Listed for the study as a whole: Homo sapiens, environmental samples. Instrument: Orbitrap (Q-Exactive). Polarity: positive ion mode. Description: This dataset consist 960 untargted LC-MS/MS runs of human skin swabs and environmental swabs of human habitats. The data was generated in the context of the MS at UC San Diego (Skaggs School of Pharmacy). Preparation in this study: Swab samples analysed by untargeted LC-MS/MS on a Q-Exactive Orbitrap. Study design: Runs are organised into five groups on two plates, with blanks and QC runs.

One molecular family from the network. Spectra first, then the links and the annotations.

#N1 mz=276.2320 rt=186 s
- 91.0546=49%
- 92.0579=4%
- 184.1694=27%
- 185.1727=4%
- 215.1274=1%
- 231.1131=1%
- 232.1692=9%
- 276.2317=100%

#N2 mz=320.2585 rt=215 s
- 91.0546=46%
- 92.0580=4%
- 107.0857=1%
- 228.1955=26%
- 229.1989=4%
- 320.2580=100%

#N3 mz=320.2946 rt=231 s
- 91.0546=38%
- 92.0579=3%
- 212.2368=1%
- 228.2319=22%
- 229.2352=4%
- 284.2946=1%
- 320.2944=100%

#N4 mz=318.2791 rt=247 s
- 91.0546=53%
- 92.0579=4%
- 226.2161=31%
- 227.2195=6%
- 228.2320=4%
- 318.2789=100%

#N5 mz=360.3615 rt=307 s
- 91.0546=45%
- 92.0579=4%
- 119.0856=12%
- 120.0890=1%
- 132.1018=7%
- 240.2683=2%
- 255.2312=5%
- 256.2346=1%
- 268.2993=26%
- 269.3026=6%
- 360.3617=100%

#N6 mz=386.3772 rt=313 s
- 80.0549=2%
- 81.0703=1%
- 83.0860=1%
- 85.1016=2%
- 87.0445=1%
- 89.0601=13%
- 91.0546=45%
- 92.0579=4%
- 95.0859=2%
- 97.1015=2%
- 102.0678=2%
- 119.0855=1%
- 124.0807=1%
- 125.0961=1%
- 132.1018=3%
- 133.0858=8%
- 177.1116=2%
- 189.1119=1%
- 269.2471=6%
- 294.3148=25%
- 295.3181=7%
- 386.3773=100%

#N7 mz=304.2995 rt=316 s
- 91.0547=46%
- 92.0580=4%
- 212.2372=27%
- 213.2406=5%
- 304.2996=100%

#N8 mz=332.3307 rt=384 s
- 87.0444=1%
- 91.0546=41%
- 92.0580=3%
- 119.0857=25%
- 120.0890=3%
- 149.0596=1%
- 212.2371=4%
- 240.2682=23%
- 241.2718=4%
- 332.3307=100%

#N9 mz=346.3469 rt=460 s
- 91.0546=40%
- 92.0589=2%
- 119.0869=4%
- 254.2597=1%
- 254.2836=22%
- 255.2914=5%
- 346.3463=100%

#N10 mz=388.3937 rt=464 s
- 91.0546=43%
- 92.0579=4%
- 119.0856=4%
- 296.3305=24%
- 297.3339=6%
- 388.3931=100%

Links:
N5 to N10: +28.0321, +C2H4
N8 to N5: +28.0309, +C2H4
N7 to N5: +56.0620, +C4H8
N5 to N6: +26.0156, +C2H2
N8 to N9: +14.0162, +CH2
N7 to N4: +13.9796, +O -H2
N4 to N3: +2.0155, +H2
N4 to N2: +1.9794, +O -CH2
N1 to N4: +42.0471, +C3H6

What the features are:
N5: Peaks explained: 268.2993 C18H38N+, 119.0856 C9H11+, 91.0546 C7H7+. Cetalkonium, CCCCCCCCCCCCCCCC[N+](C)(C)Cc1ccccc1 or a close isomer (C25H46N, [M]+). Likely class: Benzene and substituted derivatives. Estimated probability 0.92.
N10: N-Benzyldimethylstearyl ammonium, CCCCCCCCCCCCCCCCCC[N+](C)(C)Cc1ccccc1 or a close isomer (C27H50N, [M]+). Likely class: Benzene and substituted derivatives.
N8: The ion is C23H42N+. Likely class: Benzene and substituted derivatives.
N7: Benzododecinium, CCCCCCCCCCCC[N+](C)(C)Cc1ccccc1 or a close isomer (C21H38N, [M]+). Likely class: Benzene and substituted derivatives.
N6: Fragments: 294.3148 C20H40N+, 91.0546 C7H7+, 85.1016 C6H13+. The ion is C27H48N+. Likely class: Benzene and substituted derivatives. Estimated probability 1.00.
N9: The ion is C24H44N+. Likely class: Benzene and substituted derivatives.
N4: The ion is C21H36NO+. Likely class: Benzene and substituted derivatives.
N3: Likely formula C21H38NO ([M]+, ion C21H38NO+). Likely class: Benzene and substituted derivatives.
N2: Likely formula C20H34NO2 ([M]+, ion C20H34NO2+).
N1: The ion is C18H30NO+.
